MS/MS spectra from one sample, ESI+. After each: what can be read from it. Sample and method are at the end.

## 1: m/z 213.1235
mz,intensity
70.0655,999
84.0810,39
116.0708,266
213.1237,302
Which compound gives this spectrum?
Ion formula C10H17N2O3+; adduct and structure open. Likely class: Carboxylic acids and derivatives. RT 0.4 min.
Annotated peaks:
m/z 70.0655 C4H8N+
m/z 116.0708 C5H10NO2+ loss of C5H7NO
m/z 213.1237 C10H17N2O3+ (precursor)

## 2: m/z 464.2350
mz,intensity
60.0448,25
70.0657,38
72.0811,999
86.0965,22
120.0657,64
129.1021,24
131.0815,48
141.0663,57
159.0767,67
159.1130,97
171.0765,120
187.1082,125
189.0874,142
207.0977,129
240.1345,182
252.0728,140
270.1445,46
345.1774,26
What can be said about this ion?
Ion C18H34N5O9+, likely [M+H]+ of C18H33N5O9; structure open. Likely class: Polypeptides. RT 0.4 min.
Annotated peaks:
m/z 72.0811 C4H10N+
m/z 120.0657 C4H10NO3+
m/z 131.0815 C5H11N2O2+
m/z 141.0663 C6H9N2O2+
m/z 159.0767 C6H11N2O3+
m/z 159.1130 C7H15N2O2+
m/z 171.0765 C7H11N2O3+
m/z 187.1082 C8H15N2O3+
m/z 189.0874 C7H13N2O4+
m/z 207.0977 C7H15N2O5+
m/z 240.1345 C11H18N3O3+
m/z 270.1445 C12H20N3O4+
Structure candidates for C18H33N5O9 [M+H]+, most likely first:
CC(N)C(=O)NC(CO)C(=O)NC(C(=O)NC(CO)C(=O)NC(C(=O)O)C(C)O)C(C)C (in silico): 0.12
something else: 0.88

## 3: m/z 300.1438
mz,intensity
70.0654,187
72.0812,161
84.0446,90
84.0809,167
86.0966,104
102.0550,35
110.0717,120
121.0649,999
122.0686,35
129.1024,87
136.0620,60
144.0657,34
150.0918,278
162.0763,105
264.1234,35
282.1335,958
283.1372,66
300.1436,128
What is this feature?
Ion C14H22NO6+, likely [M+H]+ of C14H21NO6; structure open. RT 0.4 min.
Annotated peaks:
m/z 70.0654 C4H8N+
m/z 72.0812 C4H10N+
m/z 84.0446 C4H6NO+
m/z 84.0809 C5H10N+
m/z 86.0966 C5H12N+
m/z 121.0649 C8H9O+
m/z 150.0918 C9H12NO+
m/z 162.0763 C6H12NO4+
m/z 282.1335 C14H20NO5+ loss of H2O
m/z 300.1436 C14H22NO6+ (precursor)

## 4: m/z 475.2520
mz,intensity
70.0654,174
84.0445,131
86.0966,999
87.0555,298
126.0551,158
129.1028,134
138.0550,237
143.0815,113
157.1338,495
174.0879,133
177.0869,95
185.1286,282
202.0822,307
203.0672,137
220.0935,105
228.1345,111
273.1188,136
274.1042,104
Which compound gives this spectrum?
Ion C19H35N6O8+, likely [M+H]+ of C19H34N6O8; structure open. RT 0.5 min.
Annotated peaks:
m/z 70.0654 C4H8N+
m/z 84.0445 C4H6NO+
m/z 86.0966 C5H12N+
m/z 87.0555 C3H7N2O+
m/z 126.0551 C6H8NO2+
m/z 129.1028 C6H13N2O+
m/z 138.0550 C7H8NO2+
m/z 143.0815 C6H11N2O2+
m/z 157.1338 C8H17N2O+
m/z 174.0879 C6H12N3O3+
m/z 177.0869 C6H13N2O4+
m/z 185.1286 C9H17N2O2+
m/z 202.0822 C7H12N3O4+
m/z 220.0935 C7H14N3O5+
m/z 228.1345 C10H18N3O3+
m/z 273.1188 C10H17N4O5+
m/z 274.1042 C10H16N3O6+

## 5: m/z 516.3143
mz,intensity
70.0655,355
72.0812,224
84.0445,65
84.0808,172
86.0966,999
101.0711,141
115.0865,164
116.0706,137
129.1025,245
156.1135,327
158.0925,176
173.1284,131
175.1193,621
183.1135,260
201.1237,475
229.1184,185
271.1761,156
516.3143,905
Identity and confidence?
Ion C22H42N7O7+, likely [M+H]+ of C22H41N7O7; structure open. RT 0.5 min.
Annotated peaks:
m/z 70.0655 C4H8N+
m/z 72.0812 C4H10N+
m/z 84.0445 C4H6NO+
m/z 84.0808 C5H10N+
m/z 86.0966 C5H12N+
m/z 101.0711 C4H9N2O+
m/z 115.0865 C5H11N2O+
m/z 116.0706 C5H10NO2+
m/z 129.1025 C6H13N2O+
m/z 156.1135 C7H14N3O+
m/z 158.0925 C6H12N3O2+
m/z 173.1284 C8H17N2O2+
m/z 175.1193 C6H15N4O2+
m/z 183.1135 C9H15N2O2+
m/z 201.1237 C9H17N2O3+
m/z 229.1184 C10H17N2O4+
m/z 271.1761 C12H23N4O3+
m/z 516.3143 C22H42N7O7+ (precursor)

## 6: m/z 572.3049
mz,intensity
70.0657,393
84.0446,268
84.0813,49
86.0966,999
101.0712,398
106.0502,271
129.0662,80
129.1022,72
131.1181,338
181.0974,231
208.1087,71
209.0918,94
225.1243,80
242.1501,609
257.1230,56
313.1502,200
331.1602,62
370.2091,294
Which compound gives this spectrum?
Ion C24H42N7O9+, likely [M+H]+ of C24H41N7O9; structure open. Likely class: Polypeptides. RT 0.5 min.
Annotated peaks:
m/z 70.0657 C4H8N+
m/z 84.0446 C4H6NO+
m/z 84.0813 C5H10N+
m/z 86.0966 C5H12N+
m/z 101.0712 C4H9N2O+
m/z 106.0502 C3H8NO3+
m/z 129.0662 C5H9N2O2+
m/z 129.1022 C6H13N2O+
m/z 131.1181 C6H15N2O+
m/z 181.0974 C9H13N2O2+
m/z 208.1087 C10H14N3O2+
m/z 209.0918 C10H13N2O3+
m/z 225.1243 C11H17N2O3+
m/z 242.1501 C11H20N3O3+
m/z 257.1230 C9H21O8+
Structure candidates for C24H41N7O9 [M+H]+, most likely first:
CC(C)CC(N)C(=O)NC(CCC(N)=O)C(=O)NC(CCC(N)=O)C(=O)N1CCCC1C(=O)NC(CO)C(=O)O (in silico): 0.19
something else: 0.81

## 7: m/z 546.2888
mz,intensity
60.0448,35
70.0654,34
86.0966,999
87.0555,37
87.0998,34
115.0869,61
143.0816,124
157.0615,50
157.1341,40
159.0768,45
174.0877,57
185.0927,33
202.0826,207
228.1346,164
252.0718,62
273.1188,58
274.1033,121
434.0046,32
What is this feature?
Ion C22H40N7O9+, likely [M+H]+ of C22H39N7O9; structure open. Likely class: Polypeptides. RT 0.6 min.
Annotated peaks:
m/z 86.0966 C5H12N+
m/z 115.0869 C5H11N2O+
m/z 143.0816 C6H11N2O2+
m/z 157.0615 C6H9N2O3+
m/z 157.1341 C8H17N2O+
m/z 159.0768 C6H11N2O3+
m/z 174.0877 C6H12N3O3+
m/z 202.0826 C7H12N3O4+
m/z 228.1346 C10H18N3O3+
m/z 274.1033 C10H16N3O6+
Structure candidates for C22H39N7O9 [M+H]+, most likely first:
CC(C)CC(NC(=O)C(C)NC(=O)C(C)N)C(=O)NC(CC(N)=O)C(=O)NC(CO)C(=O)NC(C)C(=O)O (in silico): 0.11
something else: 0.89

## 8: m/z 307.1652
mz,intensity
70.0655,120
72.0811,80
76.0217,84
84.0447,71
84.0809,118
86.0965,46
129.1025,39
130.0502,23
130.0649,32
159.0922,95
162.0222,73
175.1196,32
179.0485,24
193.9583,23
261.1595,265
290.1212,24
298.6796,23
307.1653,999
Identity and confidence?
Best ion formula, uncertain: C16H23N2O4+. RT 0.6 min.
Annotated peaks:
m/z 70.0655 C4H8N+
m/z 72.0811 C4H10N+
m/z 84.0447 C4H6NO+
m/z 84.0809 C5H10N+
m/z 86.0965 C5H12N+
m/z 129.1025 C6H13N2O+
m/z 130.0502 C5H8NO3+
m/z 130.0649 C9H8N+
m/z 159.0922 C10H11N2+
m/z 179.0485 C13H7O+
m/z 261.1595 C15H21N2O2+ loss of CH2O2
m/z 307.1653 C16H23N2O4+ (precursor)

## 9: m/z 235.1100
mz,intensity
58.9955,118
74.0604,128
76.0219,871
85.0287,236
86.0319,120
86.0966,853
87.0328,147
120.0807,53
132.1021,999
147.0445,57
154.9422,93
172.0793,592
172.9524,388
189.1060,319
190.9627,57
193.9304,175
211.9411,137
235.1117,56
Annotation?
Ion C9H19N2O3S+, likely [M+H]+ of C9H18N2O3S; structure open. Likely class: Carboxylic acids and derivatives. RT 0.6 min.
Annotated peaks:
m/z 58.9955 C2H3S+
m/z 74.0604 C3H8NO+
m/z 76.0219 C2H6NS+
m/z 85.0287 C4H5O2+
m/z 86.0966 C5H12N+
m/z 120.0807 C8H10N+
m/z 132.1021 C6H14NO2+
m/z 172.0793 C8H14NOS+ loss of CH5NO2
m/z 189.1060 C8H17N2OS+ loss of CH2O2
m/z 235.1117 C9H19N2O3S+ (precursor)
Structure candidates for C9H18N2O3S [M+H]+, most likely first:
Cys-Leu, CC(C)CC(NC(=O)C(N)CS)C(=O)O: 0.50
Cysteinyl-Isoleucine, CCC(C)C(NC(=O)C(N)CS)C(=O)O: 0.03
something else: 0.47

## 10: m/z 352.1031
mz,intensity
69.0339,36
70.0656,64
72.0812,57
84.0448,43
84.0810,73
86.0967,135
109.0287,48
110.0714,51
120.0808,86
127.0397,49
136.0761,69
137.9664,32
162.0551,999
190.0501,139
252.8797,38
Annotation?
Ion formula C16H18NO8+; adduct and structure open. RT 0.9 min.
Annotated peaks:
m/z 70.0656 C4H8N+
m/z 72.0812 C4H10N+
m/z 84.0448 C4H6NO+
m/z 84.0810 C5H10N+
m/z 86.0967 C5H12N+
m/z 109.0287 C6H5O2+
m/z 120.0808 C8H10N+
m/z 127.0397 C6H7O3+
m/z 136.0761 C8H10NO+
m/z 162.0551 C9H8NO2+
m/z 190.0501 C10H8NO3+

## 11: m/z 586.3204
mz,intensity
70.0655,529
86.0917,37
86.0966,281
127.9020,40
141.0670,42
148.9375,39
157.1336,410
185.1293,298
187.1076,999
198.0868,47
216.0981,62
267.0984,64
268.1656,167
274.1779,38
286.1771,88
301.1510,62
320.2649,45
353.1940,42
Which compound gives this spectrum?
Ion C25H44N7O9+, likely [M+H]+ of C25H43N7O9; structure open. Likely class: Polypeptides. RT 1.9 min.
Annotated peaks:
m/z 70.0655 C4H8N+
m/z 86.0966 C5H12N+
m/z 141.0670 C6H9N2O2+
m/z 157.1336 C8H17N2O+
m/z 185.1293 C9H17N2O2+
m/z 187.1076 C8H15N2O3+
m/z 198.0868 C8H12N3O3+
m/z 216.0981 C8H14N3O4+
m/z 268.1656 C13H22N3O3+
m/z 320.2649 C14H34N5O3+

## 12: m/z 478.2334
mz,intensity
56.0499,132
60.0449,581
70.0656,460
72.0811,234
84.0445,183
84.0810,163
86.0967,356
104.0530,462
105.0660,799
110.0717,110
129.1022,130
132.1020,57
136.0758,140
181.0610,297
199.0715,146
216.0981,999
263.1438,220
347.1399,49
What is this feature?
Ion C19H36N5O7S+, likely [M+H]+ of C19H35N5O7S; structure open. Likely class: Carboxylic acids and derivatives. RT 2.3 min.
Annotated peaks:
m/z 56.0499 C3H6N+
m/z 60.0449 C2H6NO+
m/z 70.0656 C4H8N+
m/z 72.0811 C4H10N+
m/z 84.0445 C4H6NO+
m/z 84.0810 C5H10N+
m/z 86.0967 C5H12N+
m/z 104.0530 C4H10NS+
m/z 105.0660 C3H9N2O2+
m/z 110.0717 C5H8N3+
m/z 129.1022 C6H13N2O+
m/z 132.1020 C6H14NO2+
m/z 136.0758 C8H10NO+
m/z 181.0610 C8H9N2O3+
m/z 199.0715 C8H11N2O4+
m/z 216.0981 C8H14N3O4+
m/z 263.1438 C11H23N2O3S+
m/z 347.1399 C13H23N4O5S+
Structure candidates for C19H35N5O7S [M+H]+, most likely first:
CSCCC(NC(=O)C(CCC(N)=O)NC(=O)C(N)CO)C(=O)NC(CC(C)C)C(=O)O (in silico): 0.07
CCC(C)C(NC(=O)C(CCSC)NC(=O)C(CCC(N)=O)NC(=O)C(N)CO)C(=O)O (in silico): 0.03
something else: 0.90

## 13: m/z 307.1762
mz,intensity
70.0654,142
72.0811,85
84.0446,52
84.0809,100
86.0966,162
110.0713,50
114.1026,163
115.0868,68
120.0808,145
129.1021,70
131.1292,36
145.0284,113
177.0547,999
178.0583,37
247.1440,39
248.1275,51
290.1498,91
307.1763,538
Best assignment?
[M+H]+ of C15H22N4O3: Feruloyl agmatine, COc1cc(C=CC(=O)NCCCCNC(=N)N)ccc1O, or an isomer much like it. Likely class: Cinnamic acids and derivatives. RT 2.4 min.
Annotated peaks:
m/z 70.0654 C4H8N+
m/z 72.0811 C4H10N+
m/z 84.0446 C4H6NO+
m/z 84.0809 C5H10N+
m/z 86.0966 C5H12N+
m/z 110.0713 C5H8N3+
m/z 114.1026 C5H12N3+
m/z 115.0868 C5H11N2O+
m/z 120.0808 C8H10N+
m/z 129.1021 C6H13N2O+
m/z 145.0284 C9H5O2+
m/z 177.0547 C10H9O3+
m/z 248.1275 C14H18NO3+ loss of CH5N3
m/z 290.1498 C15H20N3O3+ loss of NH3
m/z 307.1763 C15H23N4O3+ (precursor)
Structure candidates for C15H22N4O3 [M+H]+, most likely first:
Feruloyl agmatine, COc1cc(C=CC(=O)NCCCCNC(=N)N)ccc1O: 0.44
something else: 0.56

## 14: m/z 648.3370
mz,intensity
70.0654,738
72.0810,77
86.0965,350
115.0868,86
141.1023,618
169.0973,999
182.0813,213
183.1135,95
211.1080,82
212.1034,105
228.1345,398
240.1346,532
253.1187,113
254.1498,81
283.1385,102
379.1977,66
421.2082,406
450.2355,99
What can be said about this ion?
Ion C30H46N7O9+, likely [M+H]+ of C30H45N7O9; structure open. Likely class: Polypeptides. RT 2.5 min.
Annotated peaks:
m/z 70.0654 C4H8N+
m/z 72.0810 C4H10N+
m/z 86.0965 C5H12N+
m/z 115.0868 C5H11N2O+
m/z 141.1023 C7H13N2O+
m/z 169.0973 C8H13N2O2+
m/z 182.0813 C9H12NO3+
m/z 183.1135 C9H15N2O2+
m/z 211.1080 C10H15N2O3+
m/z 212.1034 C9H14N3O3+
m/z 228.1345 C10H18N3O3+
m/z 240.1346 C11H18N3O3+
m/z 253.1187 C12H17N2O4+
m/z 254.1498 C12H20N3O3+
m/z 283.1385 C11H23O8+
m/z 421.2082 C20H29N4O6+
m/z 450.2355 C21H32N5O6+
Structure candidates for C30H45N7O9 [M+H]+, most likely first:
CC(C)CC(N)C(=O)NC(CC(N)=O)C(=O)N1CCCC1C(=O)NC(C)C(=O)NC(C)C(=O)NC(Cc1ccc(O)cc1)C(=O)O (in silico): 0.15
something else: 0.85

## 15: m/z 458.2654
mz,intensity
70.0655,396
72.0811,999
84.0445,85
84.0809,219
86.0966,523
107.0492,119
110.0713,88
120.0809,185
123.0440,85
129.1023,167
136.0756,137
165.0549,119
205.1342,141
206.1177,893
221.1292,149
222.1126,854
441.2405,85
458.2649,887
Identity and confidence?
Ion C25H36N3O5+, likely [M+H]+ of C25H35N3O5; structure open. RT 2.6 min.
Annotated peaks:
m/z 70.0655 C4H8N+
m/z 72.0811 C4H10N+
m/z 84.0445 C4H6NO+
m/z 84.0809 C5H10N+
m/z 86.0966 C5H12N+
m/z 107.0492 C7H7O+
m/z 110.0713 C5H8N3+
m/z 120.0809 C8H10N+
m/z 123.0440 C7H7O2+
m/z 129.1023 C6H13N2O+
m/z 136.0756 C8H10NO+
m/z 165.0549 C9H9O3+
m/z 205.1342 C12H17N2O+
m/z 206.1177 C12H16NO2+
m/z 221.1292 C12H17N2O2+
m/z 222.1126 C12H16NO3+
m/z 441.2405 C25H33N2O5+ loss of NH3
m/z 458.2649 C25H36N3O5+ (precursor)
Structure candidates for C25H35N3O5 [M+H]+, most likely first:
NCCCCN(CCCNC(=O)CCc1ccc(O)cc1)C(=O)CCc1ccc(O)c(O)c1 (in silico): 0.10
NCCCCN(CCCNC(=O)CCc1ccc(O)c(O)c1)C(=O)CCc1ccc(O)cc1 (in silico): 0.06
something else: 0.84

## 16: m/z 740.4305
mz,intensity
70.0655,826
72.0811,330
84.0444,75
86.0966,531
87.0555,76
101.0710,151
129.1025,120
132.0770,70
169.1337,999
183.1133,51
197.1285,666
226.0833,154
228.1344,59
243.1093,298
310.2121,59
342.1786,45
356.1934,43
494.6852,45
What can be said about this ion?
Ion C33H58N9O10+, likely [M+H]+ of C33H57N9O10; structure open. Likely class: Polypeptides. RT 2.6 min.
Annotated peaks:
m/z 70.0655 C4H8N+
m/z 72.0811 C4H10N+
m/z 84.0444 C4H6NO+
m/z 86.0966 C5H12N+
m/z 87.0555 C3H7N2O+
m/z 101.0710 C4H9N2O+
m/z 129.1025 C6H13N2O+
m/z 132.0770 C4H10N3O2+
m/z 169.1337 C9H17N2O+
m/z 183.1133 C9H15N2O2+
m/z 197.1285 C10H17N2O2+
m/z 228.1344 C10H18N3O3+
m/z 310.2121 C16H28N3O3+

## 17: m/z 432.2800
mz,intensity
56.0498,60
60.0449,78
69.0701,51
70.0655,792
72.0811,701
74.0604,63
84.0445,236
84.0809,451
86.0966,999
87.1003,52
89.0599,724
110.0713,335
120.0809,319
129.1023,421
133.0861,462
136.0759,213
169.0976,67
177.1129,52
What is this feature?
Ion formula C18H42NO10+; adduct and structure open. Likely class: Organooxygen compounds. RT 2.6 min.
Annotated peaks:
m/z 69.0701 C5H9+
m/z 89.0599 C4H9O2+
m/z 133.0861 C6H13O3+
m/z 177.1129 C8H17O4+

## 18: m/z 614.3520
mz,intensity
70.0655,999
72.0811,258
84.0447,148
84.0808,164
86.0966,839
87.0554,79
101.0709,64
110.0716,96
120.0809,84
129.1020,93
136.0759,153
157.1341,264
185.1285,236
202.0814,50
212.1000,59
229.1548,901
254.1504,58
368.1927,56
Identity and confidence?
Ion C27H48N7O9+, likely [M+H]+ of C27H47N7O9; structure open. Likely class: Polypeptides. RT 2.6 min.
Annotated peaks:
m/z 70.0655 C4H8N+
m/z 72.0811 C4H10N+
m/z 84.0447 C4H6NO+
m/z 84.0808 C5H10N+
m/z 86.0966 C5H12N+
m/z 87.0554 C3H7N2O+
m/z 101.0709 C4H9N2O+
m/z 110.0716 C5H8N3+
m/z 120.0809 C8H10N+
m/z 129.1020 C6H13N2O+
m/z 136.0759 C8H10NO+
m/z 157.1341 C8H17N2O+
m/z 185.1285 C9H17N2O2+
m/z 229.1548 C11H21N2O3+
m/z 254.1504 C12H20N3O3+

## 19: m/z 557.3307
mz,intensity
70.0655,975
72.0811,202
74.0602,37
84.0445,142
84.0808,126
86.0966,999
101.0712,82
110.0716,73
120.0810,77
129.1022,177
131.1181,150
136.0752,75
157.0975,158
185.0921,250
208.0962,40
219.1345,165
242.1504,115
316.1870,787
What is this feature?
Ion C25H45N6O8+, likely [M+H]+ of C25H44N6O8; structure open. Likely class: Carboxylic acids and derivatives. RT 2.7 min.
Annotated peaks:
m/z 70.0655 C4H8N+
m/z 72.0811 C4H10N+
m/z 84.0445 C4H6NO+
m/z 84.0808 C5H10N+
m/z 86.0966 C5H12N+
m/z 101.0712 C4H9N2O+
m/z 110.0716 C5H8N3+
m/z 120.0810 C8H10N+
m/z 129.1022 C6H13N2O+
m/z 131.1181 C6H15N2O+
m/z 136.0752 C8H10NO+
m/z 157.0975 C7H13N2O2+
m/z 185.0921 C8H13N2O3+
m/z 242.1504 C11H20N3O3+
m/z 316.1870 C14H26N3O5+

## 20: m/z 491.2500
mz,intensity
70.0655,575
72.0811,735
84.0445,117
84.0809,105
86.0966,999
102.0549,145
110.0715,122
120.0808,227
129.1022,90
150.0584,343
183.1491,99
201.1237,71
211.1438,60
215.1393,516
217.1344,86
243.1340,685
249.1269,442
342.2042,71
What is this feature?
Ion C21H39N4O7S+, likely [M+H]+ of C21H38N4O7S; structure open. RT 2.7 min.
Annotated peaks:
m/z 70.0655 C4H8N+
m/z 72.0811 C4H10N+
m/z 84.0445 C4H6NO+
m/z 84.0809 C5H10N+
m/z 86.0966 C5H12N+
m/z 102.0549 C4H8NO2+
m/z 110.0715 C5H8N3+
m/z 120.0808 C8H10N+
m/z 129.1022 C6H13N2O+
m/z 150.0584 C5H12NO2S+
m/z 183.1491 C10H19N2O+
m/z 201.1237 C9H17N2O3+
m/z 211.1438 C11H19N2O2+
m/z 215.1393 C10H19N2O3+
m/z 217.1344 C13H17N2O+
m/z 243.1340 C11H19N2O4+
Structure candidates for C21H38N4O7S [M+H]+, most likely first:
CSCCC(NC(=O)C(NC(=O)C(CCC(=O)O)NC(=O)C(N)CC(C)C)C(C)C)C(=O)O (in silico): 0.15
CCC(C)C(N)C(=O)NC(CCC(=O)O)C(=O)NC(C(=O)NC(CCSC)C(=O)O)C(C)C (in silico): 0.03
something else: 0.82

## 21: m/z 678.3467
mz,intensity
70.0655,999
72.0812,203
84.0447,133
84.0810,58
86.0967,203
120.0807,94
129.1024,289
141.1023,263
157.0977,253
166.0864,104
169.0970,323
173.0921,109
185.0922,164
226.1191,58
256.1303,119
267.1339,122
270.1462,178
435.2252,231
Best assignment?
Ion C31H48N7O10+, likely [M+H]+ of C31H47N7O10; structure open. Likely class: Polypeptides. RT 2.8 min.
Annotated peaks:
m/z 70.0655 C4H8N+
m/z 72.0812 C4H10N+
m/z 84.0447 C4H6NO+
m/z 84.0810 C5H10N+
m/z 86.0967 C5H12N+
m/z 120.0807 C8H10N+
m/z 129.1024 C6H13N2O+
m/z 141.1023 C7H13N2O+
m/z 157.0977 C7H13N2O2+
m/z 166.0864 C9H12NO2+
m/z 169.0970 C8H13N2O2+
m/z 173.0921 C7H13N2O3+
m/z 185.0922 C8H13N2O3+
m/z 226.1191 C10H16N3O3+
m/z 267.1339 C13H19N2O4+
m/z 435.2252 C21H31N4O6+
Structure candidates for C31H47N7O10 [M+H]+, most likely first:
CC(NC(=O)C1CCCN1C(=O)C(CO)NC(=O)C(NC(=O)CN)C(C)C)C(=O)NC(C(=O)NC(Cc1ccccc1)C(=O)O)C(C)O (in silico): 0.18
something else: 0.82

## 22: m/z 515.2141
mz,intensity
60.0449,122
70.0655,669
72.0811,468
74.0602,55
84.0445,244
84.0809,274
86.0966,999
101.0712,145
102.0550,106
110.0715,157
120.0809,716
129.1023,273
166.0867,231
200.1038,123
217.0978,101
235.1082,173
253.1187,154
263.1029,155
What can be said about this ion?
Ion formula C25H31N4O8+; adduct and structure open. Likely class: Polypeptides. RT 2.8 min.
Annotated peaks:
m/z 60.0449 C2H6NO+
m/z 70.0655 C4H8N+
m/z 72.0811 C4H10N+
m/z 74.0602 C3H8NO+
m/z 84.0445 C4H6NO+
m/z 84.0809 C5H10N+
m/z 86.0966 C5H12N+
m/z 101.0712 C4H9N2O+
m/z 102.0550 C4H8NO2+
m/z 110.0715 C5H8N3+
m/z 120.0809 C8H10N+
m/z 129.1023 C6H13N2O+
m/z 166.0867 C9H12NO2+
m/z 200.1038 C8H14N3O3+
m/z 217.0978 C12H13N2O2+
m/z 235.1082 C12H15N2O3+
m/z 253.1187 C12H17N2O4+
m/z 263.1029 C13H15N2O4+

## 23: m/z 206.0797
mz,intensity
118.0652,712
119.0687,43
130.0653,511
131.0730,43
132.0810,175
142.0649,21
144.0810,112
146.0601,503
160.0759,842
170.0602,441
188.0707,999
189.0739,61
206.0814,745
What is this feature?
[M+H]+ of C11H11NO3: Indolelactic acid, O=C(O)C(O)Cc1c[nH]c2ccccc12. Likely class: Indoles and derivatives. RT 2.8 min.
Annotated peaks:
m/z 118.0652 C8H8N+ loss of C3H4O3
m/z 130.0653 C9H8N+ indolylmethyl (quinolinium)
m/z 132.0810 C9H10N+ loss of C2H2O3
m/z 144.0810 C10H10N+ loss of CH2O3
m/z 146.0601 C9H8NO+ loss of C2H4O2
m/z 160.0759 C10H10NO+ loss of CH2O2
m/z 170.0602 C11H8NO+ loss of 2 H2O
m/z 188.0707 C11H10NO2+ loss of H2O
m/z 206.0814 C11H12NO3+ (precursor)
Structure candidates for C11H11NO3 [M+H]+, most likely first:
Indolelactic acid, O=C(O)C(O)Cc1c[nH]c2ccccc12: 0.91
something else: 0.09

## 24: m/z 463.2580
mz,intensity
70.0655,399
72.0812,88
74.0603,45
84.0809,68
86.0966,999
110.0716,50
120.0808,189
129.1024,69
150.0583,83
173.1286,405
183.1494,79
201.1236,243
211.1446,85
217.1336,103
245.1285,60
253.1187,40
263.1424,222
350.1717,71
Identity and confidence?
Ion C23H35N4O6+, likely [M+H]+ of C23H34N4O6; structure open. RT 2.9 min.
Annotated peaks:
m/z 70.0655 C4H8N+
m/z 72.0812 C4H10N+
m/z 74.0603 C3H8NO+
m/z 84.0809 C5H10N+
m/z 86.0966 C5H12N+
m/z 110.0716 C5H8N3+
m/z 120.0808 C8H10N+
m/z 129.1024 C6H13N2O+
m/z 173.1286 C8H17N2O2+
m/z 183.1494 C10H19N2O+
m/z 201.1236 C9H17N2O3+
m/z 211.1446 C11H19N2O2+
m/z 217.1336 C13H17N2O+
m/z 245.1285 C14H17N2O2+
m/z 253.1187 C12H17N2O4+
m/z 350.1717 C17H24N3O5+
Structure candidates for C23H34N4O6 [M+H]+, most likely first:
CCC(C)C(N)C(=O)N1CCCC1C(=O)NC(Cc1ccccc1)C(=O)NC(CO)C(=O)O (in silico): 0.17
CC(C)CC(N)C(=O)N1CCCC1C(=O)NC(Cc1ccccc1)C(=O)NC(CO)C(=O)O (in silico): 0.04
CCC(C)C(NC(=O)C1CCCN1C(=O)C(N)Cc1ccccc1)C(=O)NC(CO)C(=O)O: 0.03
something else: 0.76

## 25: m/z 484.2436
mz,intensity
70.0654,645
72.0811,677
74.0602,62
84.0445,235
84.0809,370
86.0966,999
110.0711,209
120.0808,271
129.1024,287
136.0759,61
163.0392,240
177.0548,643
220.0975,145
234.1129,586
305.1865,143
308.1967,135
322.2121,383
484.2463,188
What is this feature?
Ion formula C26H34N3O6+; adduct and structure open. RT 2.9 min.
Annotated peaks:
m/z 70.0654 C4H8N+
m/z 72.0811 C4H10N+
m/z 74.0602 C3H8NO+
m/z 84.0445 C4H6NO+
m/z 84.0809 C5H10N+
m/z 86.0966 C5H12N+
m/z 110.0711 C5H8N3+
m/z 120.0808 C8H10N+
m/z 129.1024 C6H13N2O+
m/z 136.0759 C8H10NO+
m/z 163.0392 C9H7O3+
m/z 177.0548 C10H9O3+
m/z 220.0975 C12H14NO3+
m/z 234.1129 C13H16NO3+
m/z 305.1865 C17H25N2O3+
m/z 308.1967 C16H26N3O3+
m/z 322.2121 C17H28N3O3+
m/z 484.2463 C26H34N3O6+ (precursor)

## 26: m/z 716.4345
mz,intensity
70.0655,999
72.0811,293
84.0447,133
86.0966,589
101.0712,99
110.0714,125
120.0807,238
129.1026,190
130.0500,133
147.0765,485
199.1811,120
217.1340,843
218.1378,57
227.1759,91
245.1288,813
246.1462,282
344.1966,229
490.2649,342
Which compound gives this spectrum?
Ion C36H58N7O8+, likely [M+H]+ of C36H57N7O8; structure open. RT 3.5 min.
Annotated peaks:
m/z 70.0655 C4H8N+
m/z 72.0811 C4H10N+
m/z 84.0447 C4H6NO+
m/z 86.0966 C5H12N+
m/z 101.0712 C4H9N2O+
m/z 110.0714 C5H8N3+
m/z 120.0807 C8H10N+
m/z 129.1026 C6H13N2O+
m/z 130.0500 C5H8NO3+
m/z 147.0765 C5H11N2O3+
m/z 199.1811 C11H23N2O+
m/z 217.1340 C13H17N2O+
m/z 227.1759 C12H23N2O2+
m/z 245.1288 C14H17N2O2+
m/z 344.1966 C19H26N3O3+

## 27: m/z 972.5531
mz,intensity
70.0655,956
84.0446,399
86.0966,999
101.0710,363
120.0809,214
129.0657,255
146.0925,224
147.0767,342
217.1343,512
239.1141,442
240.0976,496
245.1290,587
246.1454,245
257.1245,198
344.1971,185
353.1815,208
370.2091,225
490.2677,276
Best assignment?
Ion C46H74N11O12+, likely [M+H]+ of C46H73N11O12; structure open. Likely class: Polypeptides. RT 3.6 min.
Annotated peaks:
m/z 70.0655 C4H8N+
m/z 84.0446 C4H6NO+
m/z 86.0966 C5H12N+
m/z 101.0710 C4H9N2O+
m/z 120.0809 C8H10N+
m/z 129.0657 C5H9N2O2+
m/z 146.0925 C5H12N3O2+
m/z 147.0767 C5H11N2O3+
m/z 217.1343 C13H17N2O+
m/z 239.1141 C10H15N4O3+
m/z 240.0976 C10H14N3O4+
m/z 245.1290 C14H17N2O2+
m/z 344.1971 C19H26N3O3+

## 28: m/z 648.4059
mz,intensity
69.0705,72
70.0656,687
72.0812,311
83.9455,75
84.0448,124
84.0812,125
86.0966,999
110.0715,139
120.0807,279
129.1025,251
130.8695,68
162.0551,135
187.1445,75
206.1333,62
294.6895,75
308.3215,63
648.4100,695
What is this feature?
Ion C30H55N7NaO7+, likely [M+Na]+ of C30H55N7O7; structure open. This ion alone may not settle the call. RT 3.8 min.
Annotated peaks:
m/z 69.0705 C5H9+
m/z 70.0656 C4H8N+
m/z 72.0812 C4H10N+
m/z 84.0448 C4H6NO+
m/z 84.0812 C5H10N+
m/z 86.0966 C5H12N+
m/z 110.0715 C5H8N3+
m/z 120.0807 C8H10N+
m/z 129.1025 C6H13N2O+
m/z 162.0551 C9H8NO2+
m/z 187.1445 C9H19N2O2+
m/z 648.4100 C30H55N7NaO7+ (precursor)

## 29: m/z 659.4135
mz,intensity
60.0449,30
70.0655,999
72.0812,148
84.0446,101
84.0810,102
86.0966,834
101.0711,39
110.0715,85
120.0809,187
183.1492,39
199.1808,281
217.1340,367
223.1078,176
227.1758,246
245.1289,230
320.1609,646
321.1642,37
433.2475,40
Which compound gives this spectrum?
Ion C34H55N6O7+, likely [M+H]+ of C34H54N6O7; structure open. RT 3.9 min.
Annotated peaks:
m/z 70.0655 C4H8N+
m/z 72.0812 C4H10N+
m/z 84.0446 C4H6NO+
m/z 84.0810 C5H10N+
m/z 86.0966 C5H12N+
m/z 110.0715 C5H8N3+
m/z 120.0809 C8H10N+
m/z 199.1808 C11H23N2O+
m/z 217.1340 C13H17N2O+
m/z 223.1078 C11H15N2O3+
m/z 227.1758 C12H23N2O2+
m/z 245.1289 C14H17N2O2+
m/z 320.1609 C16H22N3O4+

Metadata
Sample origin: Mus musculus
Instrument: Q Exactive
Preparation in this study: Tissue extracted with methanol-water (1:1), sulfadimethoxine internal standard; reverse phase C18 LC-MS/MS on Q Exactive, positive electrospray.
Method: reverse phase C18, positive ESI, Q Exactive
Extract: methanol-water (1:1)
Material: stomach
Dataset: ABX 3D Mouse Plates 1-16
